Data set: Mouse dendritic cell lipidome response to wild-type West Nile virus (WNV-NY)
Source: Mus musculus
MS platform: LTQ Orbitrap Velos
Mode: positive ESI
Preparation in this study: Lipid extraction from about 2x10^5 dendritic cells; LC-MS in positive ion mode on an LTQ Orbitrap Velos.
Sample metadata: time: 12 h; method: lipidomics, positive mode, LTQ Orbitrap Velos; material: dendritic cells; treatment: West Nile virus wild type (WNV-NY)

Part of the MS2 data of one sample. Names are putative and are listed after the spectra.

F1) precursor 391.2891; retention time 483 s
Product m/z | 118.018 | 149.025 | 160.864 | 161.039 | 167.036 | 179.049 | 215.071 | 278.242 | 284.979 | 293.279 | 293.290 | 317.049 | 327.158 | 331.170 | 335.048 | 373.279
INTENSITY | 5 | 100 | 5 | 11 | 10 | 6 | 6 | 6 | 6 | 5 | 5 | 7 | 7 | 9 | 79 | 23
assignment | - | C8H5O3+ | - | - | C8H7O4+ | - | - | - | - | - | C20H37O+ loss of C4H2O3 | - | - | - | - | C24H37O3+ loss of H2O
F2) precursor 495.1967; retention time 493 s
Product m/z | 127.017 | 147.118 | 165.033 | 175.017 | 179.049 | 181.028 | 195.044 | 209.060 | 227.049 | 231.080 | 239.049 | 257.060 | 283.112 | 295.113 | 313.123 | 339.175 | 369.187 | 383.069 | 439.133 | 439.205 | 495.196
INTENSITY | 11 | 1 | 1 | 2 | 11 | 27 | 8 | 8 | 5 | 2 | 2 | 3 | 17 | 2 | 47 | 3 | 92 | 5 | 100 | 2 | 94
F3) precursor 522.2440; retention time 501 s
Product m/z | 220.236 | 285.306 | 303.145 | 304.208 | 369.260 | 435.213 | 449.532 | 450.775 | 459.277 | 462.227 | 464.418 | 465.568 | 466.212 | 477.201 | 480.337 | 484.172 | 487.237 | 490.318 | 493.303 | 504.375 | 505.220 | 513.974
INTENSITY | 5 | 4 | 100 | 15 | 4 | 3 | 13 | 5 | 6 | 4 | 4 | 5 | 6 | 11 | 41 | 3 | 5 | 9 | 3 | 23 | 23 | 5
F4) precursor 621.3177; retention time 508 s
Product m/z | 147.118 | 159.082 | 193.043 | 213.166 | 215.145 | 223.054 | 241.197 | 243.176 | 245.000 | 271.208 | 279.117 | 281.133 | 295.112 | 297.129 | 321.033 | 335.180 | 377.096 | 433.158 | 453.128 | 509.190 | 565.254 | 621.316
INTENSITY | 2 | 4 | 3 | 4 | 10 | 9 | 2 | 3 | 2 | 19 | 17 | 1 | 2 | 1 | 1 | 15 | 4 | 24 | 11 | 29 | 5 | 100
assignment | C11H15+ | C11H11O+ | - | C16H21+ | C15H19O+ | - | C18H25+ | C17H23O+ | - | C19H27O+ | - | - | - | - | - | - | C15H23O7P2+ | C19H31O7P2+ | C21H27O7P2+ | C25H35O7P2+ | C29H43O7P2+ loss of C4H8 | C33H51O7P2+ precursor
F5) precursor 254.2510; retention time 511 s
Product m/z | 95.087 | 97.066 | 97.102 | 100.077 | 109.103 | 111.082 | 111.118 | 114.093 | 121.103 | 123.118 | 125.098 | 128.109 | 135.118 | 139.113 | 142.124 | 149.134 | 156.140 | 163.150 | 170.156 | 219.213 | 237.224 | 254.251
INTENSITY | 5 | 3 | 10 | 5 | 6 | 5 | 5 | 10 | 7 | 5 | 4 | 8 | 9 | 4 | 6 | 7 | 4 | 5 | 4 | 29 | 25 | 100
assignment | C7H11+ | C6H9O+ | C7H13+ | C5H10NO+ | C8H13+ | C7H11O+ | C8H15+ | C6H12NO+ | C9H13+ | C9H15+ | C8H13O+ | C7H14NO+ | C10H15+ | C9H15O+ | C8H16NO+ | - | C9H18NO+ loss of C7H14 | - | C10H20NO+ loss of C6H12 | C16H27+ loss of H2O + NH3 | C16H29O+ loss of NH3 | C16H32NO+ precursor
F6) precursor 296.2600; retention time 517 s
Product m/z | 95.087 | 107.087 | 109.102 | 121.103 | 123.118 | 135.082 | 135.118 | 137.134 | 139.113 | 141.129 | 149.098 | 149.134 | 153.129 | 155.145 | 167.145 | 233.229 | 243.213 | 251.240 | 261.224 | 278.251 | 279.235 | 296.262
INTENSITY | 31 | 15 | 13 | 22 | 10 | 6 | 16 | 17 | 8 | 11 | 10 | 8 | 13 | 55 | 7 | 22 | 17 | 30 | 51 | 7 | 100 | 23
assignment | C7H11+ | C8H11+ | C8H13+ | C9H13+ | C9H15+ | C9H11O+ | C10H15+ | C10H17+ | C9H15O+ | C9H17O+ | C10H13O+ | C11H17+ | C10H17O+ | C10H19O+ | C11H19O+ | C17H29+ loss of CH5NO2 | C18H27+ loss of 2 H2O + NH3 | C17H31O+ loss of CH3NO | C18H29O+ loss of H2O + NH3 | C18H32NO+ loss of H2O | C18H31O2+ loss of NH3 | C18H34NO2+ precursor
F7) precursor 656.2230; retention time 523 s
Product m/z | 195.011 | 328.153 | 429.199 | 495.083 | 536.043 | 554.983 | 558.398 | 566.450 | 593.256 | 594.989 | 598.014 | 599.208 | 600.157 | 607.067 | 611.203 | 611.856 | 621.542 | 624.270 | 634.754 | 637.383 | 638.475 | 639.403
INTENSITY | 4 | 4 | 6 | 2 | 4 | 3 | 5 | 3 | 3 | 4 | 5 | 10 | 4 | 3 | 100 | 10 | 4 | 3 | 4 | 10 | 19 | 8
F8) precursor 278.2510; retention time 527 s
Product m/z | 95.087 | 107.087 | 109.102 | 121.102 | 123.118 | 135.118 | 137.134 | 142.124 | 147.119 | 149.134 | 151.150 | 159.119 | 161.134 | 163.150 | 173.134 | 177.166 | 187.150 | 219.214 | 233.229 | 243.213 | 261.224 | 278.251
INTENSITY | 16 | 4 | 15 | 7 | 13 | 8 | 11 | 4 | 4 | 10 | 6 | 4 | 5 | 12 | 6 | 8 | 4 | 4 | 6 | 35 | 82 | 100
assignment | C7H11+ | C8H11+ | C8H13+ | C9H13+ | C9H15+ | C10H15+ | C10H17+ | C8H16NO+ | C11H15+ | C11H17+ | C11H19+ | - | C12H17+ | C12H19+ | - | C13H21+ | - | C16H27+ loss of C2H5NO | C17H29+ loss of CH3NO | C18H27+ loss of H2O + NH3 | C18H29O+ loss of NH3 | C18H32NO+ precursor
F9) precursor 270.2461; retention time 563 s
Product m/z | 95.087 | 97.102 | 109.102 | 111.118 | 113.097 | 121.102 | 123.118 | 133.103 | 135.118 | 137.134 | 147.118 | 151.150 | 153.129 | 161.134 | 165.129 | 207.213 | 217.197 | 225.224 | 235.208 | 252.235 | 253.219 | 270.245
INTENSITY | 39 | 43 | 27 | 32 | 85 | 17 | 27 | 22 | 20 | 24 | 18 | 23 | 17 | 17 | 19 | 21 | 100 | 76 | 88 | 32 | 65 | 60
assignment | C7H11+ | C7H13+ | C8H13+ | C8H15+ | C7H13O+ | C9H13+ | C9H15+ | C10H13+ | C10H15+ | C10H17+ | C11H15+ | C11H19+ | C10H17O+ | - | - | C15H27+ loss of CH5NO2 | C16H25+ loss of 2 H2O + NH3 | C15H29O+ loss of CH3NO | C16H27O+ loss of H2O + NH3 | C16H30NO+ loss of H2O | C16H29O2+ loss of NH3 | C16H32NO2+ precursor
F10) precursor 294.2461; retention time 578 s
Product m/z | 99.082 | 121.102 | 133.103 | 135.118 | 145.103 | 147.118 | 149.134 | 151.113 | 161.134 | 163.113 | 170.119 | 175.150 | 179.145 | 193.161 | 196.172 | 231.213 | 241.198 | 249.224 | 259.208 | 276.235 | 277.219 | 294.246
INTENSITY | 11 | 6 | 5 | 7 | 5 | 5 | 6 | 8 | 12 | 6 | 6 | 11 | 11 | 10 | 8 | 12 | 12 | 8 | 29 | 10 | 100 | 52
assignment | C6H11O+ | C9H13+ | C10H13+ | C10H15+ | C11H13+ | C11H15+ | C11H17+ | C10H15O+ | C12H17+ | C11H15O+ | C9H16NO2+ | C13H19+ | C12H19O+ | C13H21O+ | C12H22NO+ loss of C6H10O | C17H27+ loss of CH5NO2 | C18H25+ loss of 2 H2O + NH3 | C17H29O+ loss of CH3NO | C18H27O+ loss of H2O + NH3 | C18H30NO+ loss of H2O | C18H29O2+ loss of NH3 | C18H32NO2+ precursor
F11) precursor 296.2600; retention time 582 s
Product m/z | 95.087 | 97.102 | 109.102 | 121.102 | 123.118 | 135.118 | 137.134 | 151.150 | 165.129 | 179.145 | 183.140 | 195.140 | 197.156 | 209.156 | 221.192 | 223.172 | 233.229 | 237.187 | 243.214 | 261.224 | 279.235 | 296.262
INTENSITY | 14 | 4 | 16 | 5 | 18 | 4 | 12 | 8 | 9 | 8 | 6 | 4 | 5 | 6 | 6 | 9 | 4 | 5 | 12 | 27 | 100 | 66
assignment | C7H11+ | C7H13+ | C8H13+ | C9H13+ | C9H15+ | - | C10H17+ | C11H19+ | C11H17O+ | C12H19O+ | C11H19O2+ | - | C12H21O2+ loss of C6H13N | C13H21O2+ loss of C5H13N | C15H25O+ loss of C3H9NO | C14H23O2+ loss of C4H11N | - | C15H25O2+ loss of C3H9N | C18H27+ loss of 2 H2O + NH3 | C18H29O+ loss of H2O + NH3 | C18H31O2+ loss of NH3 | C18H34NO2+ precursor
F12) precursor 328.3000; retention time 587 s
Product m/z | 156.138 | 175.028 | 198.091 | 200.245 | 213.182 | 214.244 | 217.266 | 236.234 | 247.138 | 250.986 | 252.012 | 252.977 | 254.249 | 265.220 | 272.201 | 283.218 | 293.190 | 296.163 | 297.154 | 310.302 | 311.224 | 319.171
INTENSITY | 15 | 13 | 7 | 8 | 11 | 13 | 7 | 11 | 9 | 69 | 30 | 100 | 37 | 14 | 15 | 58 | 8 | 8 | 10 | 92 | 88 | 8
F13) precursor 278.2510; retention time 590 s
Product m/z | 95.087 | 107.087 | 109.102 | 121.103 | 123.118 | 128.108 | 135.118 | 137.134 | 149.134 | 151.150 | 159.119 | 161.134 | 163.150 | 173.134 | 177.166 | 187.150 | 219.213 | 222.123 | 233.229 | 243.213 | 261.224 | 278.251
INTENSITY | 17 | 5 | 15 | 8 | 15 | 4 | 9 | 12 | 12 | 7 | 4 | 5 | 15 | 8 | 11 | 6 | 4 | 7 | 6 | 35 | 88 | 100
assignment | C7H11+ | C8H11+ | C8H13+ | C9H13+ | C9H15+ | C7H14NO+ | C10H15+ | C10H17+ | C11H17+ | C11H19+ | - | C12H17+ | C12H19+ | - | C13H21+ | - | C16H27+ loss of C2H5NO | - | C17H29+ loss of CH3NO | C18H27+ loss of H2O + NH3 | C18H29O+ loss of NH3 | C18H32NO+ precursor
F14) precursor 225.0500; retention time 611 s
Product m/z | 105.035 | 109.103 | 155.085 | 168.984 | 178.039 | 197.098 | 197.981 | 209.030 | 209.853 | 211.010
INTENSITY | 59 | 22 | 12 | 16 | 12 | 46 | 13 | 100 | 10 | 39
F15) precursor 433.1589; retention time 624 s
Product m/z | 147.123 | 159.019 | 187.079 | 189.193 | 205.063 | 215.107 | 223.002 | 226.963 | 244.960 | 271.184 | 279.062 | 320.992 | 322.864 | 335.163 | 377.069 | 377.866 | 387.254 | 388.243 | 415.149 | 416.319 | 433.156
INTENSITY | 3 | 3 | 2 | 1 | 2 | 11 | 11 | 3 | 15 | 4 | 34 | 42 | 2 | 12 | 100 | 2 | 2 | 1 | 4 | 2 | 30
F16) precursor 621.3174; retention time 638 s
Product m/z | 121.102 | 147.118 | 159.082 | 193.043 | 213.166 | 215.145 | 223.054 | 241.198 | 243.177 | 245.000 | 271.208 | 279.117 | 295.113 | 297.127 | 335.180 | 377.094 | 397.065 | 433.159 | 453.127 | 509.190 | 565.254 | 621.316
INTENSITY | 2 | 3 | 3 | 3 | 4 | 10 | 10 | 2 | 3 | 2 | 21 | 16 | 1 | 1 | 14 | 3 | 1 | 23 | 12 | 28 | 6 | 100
assignment | C9H13+ | C11H15+ | C11H11O+ | - | C16H21+ | C15H19O+ | - | C18H25+ | C17H23O+ | - | C19H27O+ | - | - | - | - | C15H23O7P2+ | C17H19O7P2+ | C19H31O7P2+ | C21H27O7P2+ | C25H35O7P2+ | C29H43O7P2+ loss of C4H8 | C33H51O7P2+ precursor
F17) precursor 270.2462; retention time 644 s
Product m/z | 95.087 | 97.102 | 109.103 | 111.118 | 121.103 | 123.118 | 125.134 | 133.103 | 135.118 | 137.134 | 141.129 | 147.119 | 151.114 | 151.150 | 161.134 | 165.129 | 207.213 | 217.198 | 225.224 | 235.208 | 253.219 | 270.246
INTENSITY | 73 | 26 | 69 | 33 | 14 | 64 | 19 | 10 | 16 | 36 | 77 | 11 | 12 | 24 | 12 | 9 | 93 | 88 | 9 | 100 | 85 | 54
assignment | C7H11+ | C7H13+ | C8H13+ | C8H15+ | C9H13+ | C9H15+ | C9H17+ | C10H13+ | C10H15+ | C10H17+ | C9H17O+ | C11H15+ | - | C11H19+ | - | - | C15H27+ loss of CH5NO2 | C16H25+ loss of 2 H2O + NH3 | C15H29O+ loss of CH3NO | C16H27O+ loss of H2O + NH3 | C16H29O2+ loss of NH3 | C16H32NO2+ precursor
F18) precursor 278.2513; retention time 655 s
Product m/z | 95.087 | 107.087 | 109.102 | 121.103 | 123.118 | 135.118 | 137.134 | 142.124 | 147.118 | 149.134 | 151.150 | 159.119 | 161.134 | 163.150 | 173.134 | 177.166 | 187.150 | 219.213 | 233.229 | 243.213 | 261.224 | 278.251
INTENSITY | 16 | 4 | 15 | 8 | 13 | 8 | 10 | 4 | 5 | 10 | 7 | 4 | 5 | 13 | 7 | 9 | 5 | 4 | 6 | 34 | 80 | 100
assignment | C7H11+ | C8H11+ | C8H13+ | C9H13+ | C9H15+ | C10H15+ | C10H17+ | C8H16NO+ | C11H15+ | C11H17+ | C11H19+ | - | C12H17+ | C12H19+ | - | C13H21+ | - | C16H27+ loss of C2H5NO | C17H29+ loss of CH3NO | C18H27+ loss of H2O + NH3 | C18H29O+ loss of NH3 | C18H32NO+ precursor
F19) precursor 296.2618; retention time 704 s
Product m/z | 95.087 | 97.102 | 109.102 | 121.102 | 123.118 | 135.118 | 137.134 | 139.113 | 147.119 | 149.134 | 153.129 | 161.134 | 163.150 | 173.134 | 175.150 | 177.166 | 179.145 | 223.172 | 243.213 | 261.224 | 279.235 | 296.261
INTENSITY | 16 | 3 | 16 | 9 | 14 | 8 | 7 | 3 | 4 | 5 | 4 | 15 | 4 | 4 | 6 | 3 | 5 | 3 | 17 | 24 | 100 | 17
assignment | C7H11+ | - | C8H13+ | C9H13+ | C9H15+ | C10H15+ | C10H17+ | - | - | C11H17+ | - | C12H17+ | C12H19+ | - | - | - | C12H19O+ | - | C18H27+ loss of 2 H2O + NH3 | C18H29O+ loss of H2O + NH3 | C18H31O2+ loss of NH3 | C18H34NO2+ precursor
F20) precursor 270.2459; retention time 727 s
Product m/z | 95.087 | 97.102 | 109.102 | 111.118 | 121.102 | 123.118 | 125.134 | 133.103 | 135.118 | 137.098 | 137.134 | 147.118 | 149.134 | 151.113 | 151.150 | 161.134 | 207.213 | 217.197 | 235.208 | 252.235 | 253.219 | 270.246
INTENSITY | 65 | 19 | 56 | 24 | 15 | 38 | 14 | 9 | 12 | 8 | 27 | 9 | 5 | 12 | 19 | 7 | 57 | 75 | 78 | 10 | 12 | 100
assignment | C7H11+ | C7H13+ | C8H13+ | C8H15+ | C9H13+ | C9H15+ | C9H17+ | C10H13+ | C10H15+ | C9H13O+ | C10H17+ | C11H15+ | - | - | C11H19+ | - | C15H27+ loss of CH5NO2 | C16H25+ loss of 2 H2O + NH3 | C16H27O+ loss of H2O + NH3 | C16H30NO+ loss of H2O | C16H29O2+ loss of NH3 | C16H32NO2+ precursor

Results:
F1 (391.2891): The ion is C24H39O4+.
F2 (495.1967): Not annotated.
F3 (522.2440): No confident match or formula.
F4 (621.3177): Likely formula C33H50O7P2 ([M+H]+, ion C33H51O7P2+).
Structure candidates for C33H50O7P2 [M+H]+, most likely first: CC(C)(C)c1ccc(OP2OCC3(CO2)COP(=O)(Oc2ccc(C(C)(C)C)cc2C(C)(C)C)OC3)c(C(C)(C)C)c1: 0.30; CC(C)(C)c1ccc(OP2(=O)OCC3(CO2)COP(=O)(c2ccc(C(C)(C)C)cc2C(C)(C)C)OC3)c(C(C)(C)C)c1 (in silico): 0.04; something else: 0.66
F5 (254.2510): Likely formula C16H31NO ([M+H]+, ion C16H32NO+).
F6 (296.2600): The ion is C18H34NO2+.
F7 (656.2230): Unassigned.
F8 (278.2510): The ion is C18H32NO+.
F9 (270.2461): The ion is C16H32NO2+.
F10 (294.2461): The ion is C18H32NO2+.
F11 (296.2600): The ion is C18H34NO2+.
F12 (328.3000): No confident match or formula.
F13 (278.2510): The ion is C18H32NO+.
F14 (225.0500): Unknown.
F15 (433.1589): No confident match or formula.
F16 (621.3174): Likely formula C33H50O7P2 ([M+H]+, ion C33H51O7P2+). Class: Benzene and substituted derivatives.
Structure candidates for C33H50O7P2 [M+H]+, most likely first: CC(C)(C)c1ccc(OP2OCC3(CO2)COP(=O)(Oc2ccc(C(C)(C)C)cc2C(C)(C)C)OC3)c(C(C)(C)C)c1: 0.30; CC(C)(C)c1ccc(OP2(=O)OCC3(CO2)COP(=O)(c2ccc(C(C)(C)C)cc2C(C)(C)C)OC3)c(C(C)(C)C)c1 (in silico): 0.04; something else: 0.66
F17 (270.2462): The ion is C16H32NO2+.
F18 (278.2513): The ion is C18H32NO+.
F19 (296.2618): The ion is C18H34NO2+.
F20 (270.2459): The ion is C16H32NO2+.
